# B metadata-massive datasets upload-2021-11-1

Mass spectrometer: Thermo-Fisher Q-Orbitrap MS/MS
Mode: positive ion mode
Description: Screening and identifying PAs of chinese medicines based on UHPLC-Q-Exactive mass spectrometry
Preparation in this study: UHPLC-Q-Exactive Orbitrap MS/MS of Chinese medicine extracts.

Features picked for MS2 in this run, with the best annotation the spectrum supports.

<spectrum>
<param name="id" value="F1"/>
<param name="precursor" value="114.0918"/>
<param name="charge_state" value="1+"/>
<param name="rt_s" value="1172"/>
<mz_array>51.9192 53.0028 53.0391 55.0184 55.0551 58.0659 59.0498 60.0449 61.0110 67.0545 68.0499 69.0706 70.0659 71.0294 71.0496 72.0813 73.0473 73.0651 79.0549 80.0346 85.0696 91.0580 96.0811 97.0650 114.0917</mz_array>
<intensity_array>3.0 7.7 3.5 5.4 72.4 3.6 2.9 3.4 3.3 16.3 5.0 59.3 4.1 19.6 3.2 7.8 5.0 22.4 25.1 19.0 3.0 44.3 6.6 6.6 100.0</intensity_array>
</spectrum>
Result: Composition C6H12NO+; not identified further.
Peak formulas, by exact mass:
53.0028 = C3HO+ (C3H11N lost)
53.0391 = C4H5+ (C2H7NO lost)
55.0184 = C3H3O+ (C3H9N lost)
55.0551 = C4H7+ (C2H5NO lost)
58.0659 = C3H8N+ (C3H4O lost)
60.0449 = C2H6NO+ (C4H6 lost)
67.0545 = C5H7+ (CH5NO lost)
68.0499 = C4H6N+ (C2H6O lost)
69.0706 = C5H9+ (CH3NO lost)
70.0659 = C4H8N+ (C2H4O lost)
71.0496 = C4H7O+ (C2H5N lost)
72.0813 = C4H10N+ (C2H2O lost)
73.0651 = C4H9O+ (C2H3N lost)
79.0549 = C6H7+ (H2O + NH3 lost)
96.0811 = C6H10N+ (H2O lost)
97.0650 = C6H9O+ (NH3 lost)
114.0917 = precursor

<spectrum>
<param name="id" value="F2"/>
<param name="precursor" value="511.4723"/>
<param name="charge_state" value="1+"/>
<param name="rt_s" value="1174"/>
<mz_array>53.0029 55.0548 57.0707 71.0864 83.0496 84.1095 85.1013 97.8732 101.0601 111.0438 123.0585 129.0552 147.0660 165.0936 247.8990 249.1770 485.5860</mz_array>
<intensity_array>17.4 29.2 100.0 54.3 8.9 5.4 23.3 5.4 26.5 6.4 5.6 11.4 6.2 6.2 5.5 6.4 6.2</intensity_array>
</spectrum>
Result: Composition C32H63O4+; not identified further. Class: Fatty Acyls.
Peak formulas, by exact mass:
53.0029 = C3HO+
55.0548 = C4H7+
57.0707 = C4H9+
71.0864 = C5H11+
83.0496 = C5H7O+
85.1013 = C6H13+
101.0601 = C5H9O2+
111.0438 = C6H7O2+
129.0552 = C6H9O3+
147.0660 = C6H11O4+

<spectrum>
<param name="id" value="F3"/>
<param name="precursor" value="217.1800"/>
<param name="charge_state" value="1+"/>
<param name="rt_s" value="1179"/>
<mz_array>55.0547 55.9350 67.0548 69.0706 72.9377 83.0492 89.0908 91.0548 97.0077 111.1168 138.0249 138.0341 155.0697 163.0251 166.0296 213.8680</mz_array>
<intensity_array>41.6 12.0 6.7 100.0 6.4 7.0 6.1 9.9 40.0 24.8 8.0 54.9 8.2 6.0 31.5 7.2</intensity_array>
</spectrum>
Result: Likely formula C12H24O3 ([M+H]+, ion C12H25O3+).
Peak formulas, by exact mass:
55.0547 = C4H7+
67.0548 = C5H7+
69.0706 = C5H9+
83.0492 = C5H7O+
91.0548 = C7H7+
111.1168 = C8H15+
Structure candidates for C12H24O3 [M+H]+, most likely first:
CC(C)C(=O)OCC(C)(C)C(O)C(C)C: 7%
(1-hydroxy-2,2,4-trimethylpentan-3-yl) 2-methylpropanoate, CC(C)C(=O)OC(C(C)C)C(C)(C)CO: 4%
none of these: 89%

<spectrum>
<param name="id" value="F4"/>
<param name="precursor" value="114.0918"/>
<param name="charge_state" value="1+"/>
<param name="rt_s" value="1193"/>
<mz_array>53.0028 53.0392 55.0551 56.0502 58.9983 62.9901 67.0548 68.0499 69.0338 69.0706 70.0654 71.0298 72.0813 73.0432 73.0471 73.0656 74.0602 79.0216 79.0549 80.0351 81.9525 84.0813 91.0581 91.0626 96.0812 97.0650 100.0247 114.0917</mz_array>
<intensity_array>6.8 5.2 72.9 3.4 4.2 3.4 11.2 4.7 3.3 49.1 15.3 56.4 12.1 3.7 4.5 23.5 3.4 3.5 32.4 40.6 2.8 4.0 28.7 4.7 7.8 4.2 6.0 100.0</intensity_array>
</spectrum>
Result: Composition C6H12NO+; not identified further.
Peak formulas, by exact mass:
53.0028 = C3HO+ (C3H11N lost)
53.0392 = C4H5+ (C2H7NO lost)
55.0551 = C4H7+ (C2H5NO lost)
56.0502 = C3H6N+ (C3H6O lost)
67.0548 = C5H7+ (CH5NO lost)
68.0499 = C4H6N+ (C2H6O lost)
69.0338 = C4H5O+ (C2H7N lost)
69.0706 = C5H9+ (CH3NO lost)
70.0654 = C4H8N+ (C2H4O lost)
72.0813 = C4H10N+ (C2H2O lost)
73.0656 = C4H9O+ (C2H3N lost)
74.0602 = C3H8NO+ (C3H4 lost)
79.0549 = C6H7+ (H2O + NH3 lost)
84.0813 = C5H10N+ (CH2O lost)
96.0812 = C6H10N+ (H2O lost)
97.0650 = C6H9O+ (NH3 lost)
114.0917 = precursor

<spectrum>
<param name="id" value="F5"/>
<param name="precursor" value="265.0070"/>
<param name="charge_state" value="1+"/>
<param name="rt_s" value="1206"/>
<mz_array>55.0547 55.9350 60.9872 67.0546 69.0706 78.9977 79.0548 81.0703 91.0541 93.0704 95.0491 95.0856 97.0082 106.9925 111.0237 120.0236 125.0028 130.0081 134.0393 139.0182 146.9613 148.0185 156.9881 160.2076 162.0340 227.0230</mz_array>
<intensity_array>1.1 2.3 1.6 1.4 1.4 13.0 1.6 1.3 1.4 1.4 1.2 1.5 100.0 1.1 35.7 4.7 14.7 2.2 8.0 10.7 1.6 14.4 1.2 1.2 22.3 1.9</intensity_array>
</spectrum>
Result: No annotation.

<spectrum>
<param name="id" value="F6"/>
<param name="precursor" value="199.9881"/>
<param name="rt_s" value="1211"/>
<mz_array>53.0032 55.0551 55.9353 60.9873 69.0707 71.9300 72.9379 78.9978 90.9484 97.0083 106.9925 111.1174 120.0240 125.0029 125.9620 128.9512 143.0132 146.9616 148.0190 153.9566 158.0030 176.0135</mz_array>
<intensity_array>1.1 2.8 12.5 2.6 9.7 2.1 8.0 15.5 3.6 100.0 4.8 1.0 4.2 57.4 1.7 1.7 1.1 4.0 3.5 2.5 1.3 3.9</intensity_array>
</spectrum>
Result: No confident match or formula.

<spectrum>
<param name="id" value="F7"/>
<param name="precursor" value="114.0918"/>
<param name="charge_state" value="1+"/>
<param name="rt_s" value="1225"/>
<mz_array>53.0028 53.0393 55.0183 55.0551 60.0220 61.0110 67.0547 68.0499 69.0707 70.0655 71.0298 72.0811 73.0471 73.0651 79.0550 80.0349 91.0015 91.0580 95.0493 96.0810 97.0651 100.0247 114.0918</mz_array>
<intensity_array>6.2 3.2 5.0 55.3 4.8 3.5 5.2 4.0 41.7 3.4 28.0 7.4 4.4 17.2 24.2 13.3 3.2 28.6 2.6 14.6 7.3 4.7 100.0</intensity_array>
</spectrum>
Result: Composition C6H12NO+; not identified further.
Peak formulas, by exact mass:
53.0028 = C3HO+ (C3H11N lost)
53.0393 = C4H5+ (C2H7NO lost)
55.0183 = C3H3O+ (C3H9N lost)
55.0551 = C4H7+ (C2H5NO lost)
67.0547 = C5H7+ (CH5NO lost)
68.0499 = C4H6N+ (C2H6O lost)
69.0707 = C5H9+ (CH3NO lost)
70.0655 = C4H8N+ (C2H4O lost)
72.0811 = C4H10N+ (C2H2O lost)
73.0651 = C4H9O+ (C2H3N lost)
79.0550 = C6H7+ (H2O + NH3 lost)
96.0810 = C6H10N+ (H2O lost)
97.0651 = C6H9O+ (NH3 lost)
114.0918 = precursor

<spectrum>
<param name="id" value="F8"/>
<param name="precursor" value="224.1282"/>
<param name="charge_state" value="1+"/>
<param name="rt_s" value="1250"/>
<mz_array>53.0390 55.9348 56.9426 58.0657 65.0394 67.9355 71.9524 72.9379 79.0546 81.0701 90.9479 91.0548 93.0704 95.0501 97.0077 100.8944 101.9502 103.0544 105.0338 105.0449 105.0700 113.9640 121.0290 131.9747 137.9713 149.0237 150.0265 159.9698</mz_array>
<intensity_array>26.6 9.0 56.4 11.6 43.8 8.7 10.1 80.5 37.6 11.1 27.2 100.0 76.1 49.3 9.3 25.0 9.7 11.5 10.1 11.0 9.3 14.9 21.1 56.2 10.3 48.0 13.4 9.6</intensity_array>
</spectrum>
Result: Composition C12H18NO3+; not identified further.
Peak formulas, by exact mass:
53.0390 = C4H5+
58.0657 = C3H8N+
65.0394 = C5H5+
79.0546 = C6H7+
81.0701 = C6H9+
91.0548 = C7H7+
93.0704 = C7H9+
95.0501 = C6H7O+
103.0544 = C8H7+
105.0338 = C7H5O+
105.0700 = C8H9+
121.0290 = C7H5O2+

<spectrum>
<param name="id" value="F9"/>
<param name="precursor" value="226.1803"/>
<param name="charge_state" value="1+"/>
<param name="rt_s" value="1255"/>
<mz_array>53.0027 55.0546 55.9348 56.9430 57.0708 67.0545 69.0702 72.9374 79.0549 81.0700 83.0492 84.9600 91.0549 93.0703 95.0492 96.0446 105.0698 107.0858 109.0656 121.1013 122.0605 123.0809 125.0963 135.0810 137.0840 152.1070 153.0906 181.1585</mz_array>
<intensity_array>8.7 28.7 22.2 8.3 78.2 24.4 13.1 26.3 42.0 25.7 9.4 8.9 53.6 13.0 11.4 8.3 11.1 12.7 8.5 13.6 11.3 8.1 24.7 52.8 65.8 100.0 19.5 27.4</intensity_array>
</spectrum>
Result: Composition C13H24NO2+; not identified further.
Peak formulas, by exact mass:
53.0027 = C3HO+
55.0546 = C4H7+
57.0708 = C4H9+
67.0545 = C5H7+
69.0702 = C5H9+
79.0549 = C6H7+
81.0700 = C6H9+
83.0492 = C5H7O+
91.0549 = C7H7+
93.0703 = C7H9+
95.0492 = C6H7O+
96.0446 = C5H6NO+
105.0698 = C8H9+
107.0858 = C8H11+
109.0656 = C7H9O+
121.1013 = C9H13+
122.0605 = C7H8NO+
123.0809 = C8H11O+
125.0963 = C8H13O+
137.0840 = C8H11NO+•
152.1070 = C9H14NO+ (C4H10O lost)
153.0906 = C9H13O2+ (C4H11N lost)
181.1585 = C12H21O+ (CH3NO lost)

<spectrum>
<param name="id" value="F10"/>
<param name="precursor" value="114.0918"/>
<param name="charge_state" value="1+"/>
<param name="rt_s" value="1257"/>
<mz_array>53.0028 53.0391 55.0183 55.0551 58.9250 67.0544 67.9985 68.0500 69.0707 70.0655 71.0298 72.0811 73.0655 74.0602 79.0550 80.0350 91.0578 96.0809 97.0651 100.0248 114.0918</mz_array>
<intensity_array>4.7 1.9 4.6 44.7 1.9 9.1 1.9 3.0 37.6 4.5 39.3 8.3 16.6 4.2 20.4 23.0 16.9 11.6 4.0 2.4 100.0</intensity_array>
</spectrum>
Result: Composition C6H12NO+; not identified further.
Peak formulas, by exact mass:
53.0028 = C3HO+ (C3H11N lost)
53.0391 = C4H5+ (C2H7NO lost)
55.0183 = C3H3O+ (C3H9N lost)
55.0551 = C4H7+ (C2H5NO lost)
67.0544 = C5H7+ (CH5NO lost)
68.0500 = C4H6N+ (C2H6O lost)
69.0707 = C5H9+ (CH3NO lost)
70.0655 = C4H8N+ (C2H4O lost)
72.0811 = C4H10N+ (C2H2O lost)
73.0655 = C4H9O+ (C2H3N lost)
74.0602 = C3H8NO+ (C3H4 lost)
79.0550 = C6H7+ (H2O + NH3 lost)
96.0809 = C6H10N+ (H2O lost)
97.0651 = C6H9O+ (NH3 lost)
114.0918 = precursor

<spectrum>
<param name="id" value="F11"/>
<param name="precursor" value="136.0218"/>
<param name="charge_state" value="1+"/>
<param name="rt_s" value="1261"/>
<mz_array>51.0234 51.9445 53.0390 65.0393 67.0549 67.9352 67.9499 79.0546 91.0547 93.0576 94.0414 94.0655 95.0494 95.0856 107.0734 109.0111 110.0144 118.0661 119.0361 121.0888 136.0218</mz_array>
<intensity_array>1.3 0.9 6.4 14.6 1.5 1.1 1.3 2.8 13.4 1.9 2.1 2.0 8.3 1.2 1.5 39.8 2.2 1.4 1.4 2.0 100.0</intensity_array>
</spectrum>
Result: Composition C7H6NS+; not identified further. Class: Benzothiazoles.
Peak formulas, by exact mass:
65.0393 = C5H5+ (C2HNS lost)
109.0111 = C6H5S+ (HCN lost)
136.0218 = precursor

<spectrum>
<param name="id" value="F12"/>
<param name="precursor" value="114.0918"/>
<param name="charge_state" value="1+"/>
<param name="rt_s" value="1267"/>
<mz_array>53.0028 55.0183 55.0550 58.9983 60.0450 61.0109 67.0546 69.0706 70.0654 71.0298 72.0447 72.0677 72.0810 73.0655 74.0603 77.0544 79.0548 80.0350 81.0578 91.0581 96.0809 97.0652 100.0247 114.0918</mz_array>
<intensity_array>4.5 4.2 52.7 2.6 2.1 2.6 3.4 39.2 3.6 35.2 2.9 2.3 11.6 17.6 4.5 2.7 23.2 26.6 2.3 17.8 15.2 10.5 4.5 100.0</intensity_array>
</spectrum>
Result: Composition C6H12NO+; not identified further.
Peak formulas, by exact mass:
53.0028 = C3HO+ (C3H11N lost)
55.0183 = C3H3O+ (C3H9N lost)
55.0550 = C4H7+ (C2H5NO lost)
67.0546 = C5H7+ (CH5NO lost)
69.0706 = C5H9+ (CH3NO lost)
70.0654 = C4H8N+ (C2H4O lost)
72.0447 = C3H6NO+ (C3H6 lost)
72.0810 = C4H10N+ (C2H2O lost)
73.0655 = C4H9O+ (C2H3N lost)
74.0603 = C3H8NO+ (C3H4 lost)
79.0548 = C6H7+ (H2O + NH3 lost)
96.0809 = C6H10N+ (H2O lost)
97.0652 = C6H9O+ (NH3 lost)
114.0918 = precursor

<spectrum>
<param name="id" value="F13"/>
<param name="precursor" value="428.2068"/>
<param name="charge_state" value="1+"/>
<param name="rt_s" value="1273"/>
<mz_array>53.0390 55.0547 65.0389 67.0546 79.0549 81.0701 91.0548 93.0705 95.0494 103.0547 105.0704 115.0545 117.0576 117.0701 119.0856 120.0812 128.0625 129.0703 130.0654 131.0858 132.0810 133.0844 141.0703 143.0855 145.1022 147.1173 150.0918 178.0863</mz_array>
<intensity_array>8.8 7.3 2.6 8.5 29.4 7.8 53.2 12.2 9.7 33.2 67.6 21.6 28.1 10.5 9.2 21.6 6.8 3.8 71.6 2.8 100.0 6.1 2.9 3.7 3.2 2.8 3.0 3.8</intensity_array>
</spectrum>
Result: Tentative composition C24H30NO6+.
Peak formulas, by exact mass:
53.0390 = C4H5+
55.0547 = C4H7+
67.0546 = C5H7+
79.0549 = C6H7+
81.0701 = C6H9+
91.0548 = C7H7+
93.0705 = C7H9+
95.0494 = C6H7O+
103.0547 = C8H7+
105.0704 = C8H9+
115.0545 = C9H7+
117.0576 = C8H7N+•
117.0701 = C9H9+
119.0856 = C9H11+
120.0812 = C8H10N+
130.0654 = C9H8N+
132.0810 = C9H10N+

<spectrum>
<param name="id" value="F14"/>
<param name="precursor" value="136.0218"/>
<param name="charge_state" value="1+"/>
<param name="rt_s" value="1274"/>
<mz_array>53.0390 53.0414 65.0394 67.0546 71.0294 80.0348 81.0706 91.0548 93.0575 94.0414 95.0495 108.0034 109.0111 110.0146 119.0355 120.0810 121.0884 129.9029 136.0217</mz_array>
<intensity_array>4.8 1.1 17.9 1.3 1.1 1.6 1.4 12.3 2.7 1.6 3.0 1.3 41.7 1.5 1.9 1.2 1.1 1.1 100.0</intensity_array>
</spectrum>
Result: Composition C7H6NS+; not identified further. Class: Benzothiazoles.
Peak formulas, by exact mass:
65.0394 = C5H5+ (C2HNS lost)
109.0111 = C6H5S+ (HCN lost)
136.0217 = precursor

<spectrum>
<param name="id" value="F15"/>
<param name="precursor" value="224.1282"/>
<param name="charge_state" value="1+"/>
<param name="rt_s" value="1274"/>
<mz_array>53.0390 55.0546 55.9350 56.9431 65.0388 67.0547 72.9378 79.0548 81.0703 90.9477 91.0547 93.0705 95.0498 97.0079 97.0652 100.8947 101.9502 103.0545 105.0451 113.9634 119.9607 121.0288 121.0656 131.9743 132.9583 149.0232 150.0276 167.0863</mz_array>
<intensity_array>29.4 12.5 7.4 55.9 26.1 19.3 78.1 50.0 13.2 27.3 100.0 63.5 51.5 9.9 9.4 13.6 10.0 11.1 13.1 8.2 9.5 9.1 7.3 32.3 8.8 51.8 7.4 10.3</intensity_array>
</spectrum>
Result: Composition C12H18NO3+; not identified further.
Peak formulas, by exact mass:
53.0390 = C4H5+
55.0546 = C4H7+
65.0388 = C5H5+
67.0547 = C5H7+
79.0548 = C6H7+
81.0703 = C6H9+
91.0547 = C7H7+
93.0705 = C7H9+
95.0498 = C6H7O+
97.0652 = C6H9O+
103.0545 = C8H7+
121.0288 = C7H5O2+
121.0656 = C8H9O+

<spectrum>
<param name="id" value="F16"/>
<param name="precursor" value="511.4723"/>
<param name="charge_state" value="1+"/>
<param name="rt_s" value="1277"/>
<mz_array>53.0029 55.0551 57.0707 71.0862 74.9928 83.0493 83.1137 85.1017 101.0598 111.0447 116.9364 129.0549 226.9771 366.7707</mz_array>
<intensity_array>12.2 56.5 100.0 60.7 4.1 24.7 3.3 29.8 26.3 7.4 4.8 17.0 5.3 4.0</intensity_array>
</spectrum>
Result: Composition C32H63O4+; not identified further. Class: Fatty Acyls.
Peak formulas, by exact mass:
53.0029 = C3HO+
55.0551 = C4H7+
57.0707 = C4H9+
71.0862 = C5H11+
83.0493 = C5H7O+
85.1017 = C6H13+
101.0598 = C5H9O2+
111.0447 = C6H7O2+
129.0549 = C6H9O3+

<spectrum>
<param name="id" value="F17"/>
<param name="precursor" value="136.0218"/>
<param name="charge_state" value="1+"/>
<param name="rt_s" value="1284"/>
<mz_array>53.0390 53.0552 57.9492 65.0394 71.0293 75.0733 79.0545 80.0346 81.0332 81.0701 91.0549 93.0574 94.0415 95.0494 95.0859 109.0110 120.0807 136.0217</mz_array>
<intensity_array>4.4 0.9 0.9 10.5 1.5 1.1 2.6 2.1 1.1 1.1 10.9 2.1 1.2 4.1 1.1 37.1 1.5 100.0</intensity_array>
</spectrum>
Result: Composition C7H6NS+; not identified further. Class: Benzothiazoles.
Peak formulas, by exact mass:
65.0394 = C5H5+ (C2HNS lost)
109.0110 = C6H5S+ (HCN lost)
136.0217 = precursor

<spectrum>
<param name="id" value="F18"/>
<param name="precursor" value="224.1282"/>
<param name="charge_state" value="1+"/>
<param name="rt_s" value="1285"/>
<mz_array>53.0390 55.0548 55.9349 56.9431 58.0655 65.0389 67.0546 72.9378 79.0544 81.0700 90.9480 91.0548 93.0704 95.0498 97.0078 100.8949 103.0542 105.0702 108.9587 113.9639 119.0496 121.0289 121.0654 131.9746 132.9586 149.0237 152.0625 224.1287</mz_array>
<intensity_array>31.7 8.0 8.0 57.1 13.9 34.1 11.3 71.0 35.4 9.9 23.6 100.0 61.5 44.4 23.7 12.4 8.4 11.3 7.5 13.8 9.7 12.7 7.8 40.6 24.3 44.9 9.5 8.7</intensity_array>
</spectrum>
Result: Composition C12H18NO3+; not identified further.
Peak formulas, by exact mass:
53.0390 = C4H5+
55.0548 = C4H7+
58.0655 = C3H8N+
65.0389 = C5H5+
67.0546 = C5H7+
79.0544 = C6H7+
81.0700 = C6H9+
91.0548 = C7H7+
93.0704 = C7H9+
95.0498 = C6H7O+
103.0542 = C8H7+
105.0702 = C8H9+
119.0496 = C8H7O+
121.0289 = C7H5O2+
121.0654 = C8H9O+
224.1287 = precursor

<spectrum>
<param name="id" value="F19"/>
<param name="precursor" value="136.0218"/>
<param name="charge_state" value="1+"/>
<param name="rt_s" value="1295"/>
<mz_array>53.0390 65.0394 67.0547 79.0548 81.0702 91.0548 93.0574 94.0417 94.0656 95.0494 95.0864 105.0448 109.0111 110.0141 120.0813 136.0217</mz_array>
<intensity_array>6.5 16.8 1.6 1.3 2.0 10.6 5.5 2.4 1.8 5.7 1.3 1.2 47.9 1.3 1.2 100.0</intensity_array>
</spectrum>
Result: Composition C7H6NS+; not identified further. Class: Benzothiazoles.
Peak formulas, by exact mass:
65.0394 = C5H5+ (C2HNS lost)
109.0111 = C6H5S+ (HCN lost)
136.0217 = precursor

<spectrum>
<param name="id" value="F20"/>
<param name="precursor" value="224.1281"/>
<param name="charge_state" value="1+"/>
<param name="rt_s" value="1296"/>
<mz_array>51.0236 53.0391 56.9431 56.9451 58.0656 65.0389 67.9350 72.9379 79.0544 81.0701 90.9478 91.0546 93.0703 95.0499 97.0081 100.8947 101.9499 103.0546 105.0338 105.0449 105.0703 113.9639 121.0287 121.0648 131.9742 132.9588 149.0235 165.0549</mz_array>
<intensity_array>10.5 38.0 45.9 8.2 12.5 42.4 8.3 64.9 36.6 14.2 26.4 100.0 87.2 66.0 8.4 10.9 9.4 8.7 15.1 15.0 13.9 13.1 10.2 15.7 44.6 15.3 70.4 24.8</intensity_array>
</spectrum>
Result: Composition C12H18NO3+; not identified further.
Peak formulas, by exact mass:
51.0236 = C4H3+
53.0391 = C4H5+
58.0656 = C3H8N+
65.0389 = C5H5+
79.0544 = C6H7+
81.0701 = C6H9+
91.0546 = C7H7+
93.0703 = C7H9+
95.0499 = C6H7O+
103.0546 = C8H7+
105.0338 = C7H5O+
105.0703 = C8H9+
121.0287 = C7H5O2+
121.0648 = C8H9O+
165.0549 = C9H9O3+ (C3H9N lost)

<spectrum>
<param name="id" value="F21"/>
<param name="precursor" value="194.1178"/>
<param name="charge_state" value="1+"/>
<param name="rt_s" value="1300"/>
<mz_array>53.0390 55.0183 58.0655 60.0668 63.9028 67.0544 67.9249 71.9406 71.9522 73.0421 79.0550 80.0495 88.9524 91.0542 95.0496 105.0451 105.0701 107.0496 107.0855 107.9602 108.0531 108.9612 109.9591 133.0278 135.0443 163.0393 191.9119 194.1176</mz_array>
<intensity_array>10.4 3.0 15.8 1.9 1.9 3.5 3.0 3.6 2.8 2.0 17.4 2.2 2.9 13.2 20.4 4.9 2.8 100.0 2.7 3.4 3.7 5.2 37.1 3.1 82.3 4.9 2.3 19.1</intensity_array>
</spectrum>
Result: Composition C11H16NO2+; not identified further.
Peak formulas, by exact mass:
53.0390 = C4H5+
58.0655 = C3H8N+
79.0550 = C6H7+
91.0542 = C7H7+
95.0496 = C6H7O+ (C5H9NO lost)
107.0496 = C7H7O+ (C4H9NO lost)
135.0443 = C8H7O2+ (C3H9N lost)
194.1176 = precursor
Structure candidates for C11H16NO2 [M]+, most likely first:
(4-carboxyphenyl)methyl-trimethylazanium, C[N+](C)(C)Cc1ccc(C(=O)O)cc1: 29%
C[N+](C)(C)CC(=O)c1ccc(O)cc1 (in silico): 7%
none of these: 64%

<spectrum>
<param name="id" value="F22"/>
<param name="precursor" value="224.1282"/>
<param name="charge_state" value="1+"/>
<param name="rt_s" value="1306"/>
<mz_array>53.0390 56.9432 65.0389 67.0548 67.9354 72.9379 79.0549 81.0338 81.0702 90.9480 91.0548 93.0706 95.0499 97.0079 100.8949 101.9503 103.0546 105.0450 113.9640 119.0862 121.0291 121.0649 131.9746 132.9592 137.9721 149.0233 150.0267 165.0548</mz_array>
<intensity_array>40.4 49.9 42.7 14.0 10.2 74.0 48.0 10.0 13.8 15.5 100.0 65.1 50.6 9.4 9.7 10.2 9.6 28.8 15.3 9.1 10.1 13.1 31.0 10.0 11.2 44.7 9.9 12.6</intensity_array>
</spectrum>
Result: Composition C12H18NO3+; not identified further.
Peak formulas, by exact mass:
53.0390 = C4H5+
65.0389 = C5H5+
67.0548 = C5H7+
79.0549 = C6H7+
81.0338 = C5H5O+
81.0702 = C6H9+
91.0548 = C7H7+
93.0706 = C7H9+
95.0499 = C6H7O+
103.0546 = C8H7+
119.0862 = C9H11+
121.0291 = C7H5O2+
121.0649 = C8H9O+
165.0548 = C9H9O3+ (C3H9N lost)
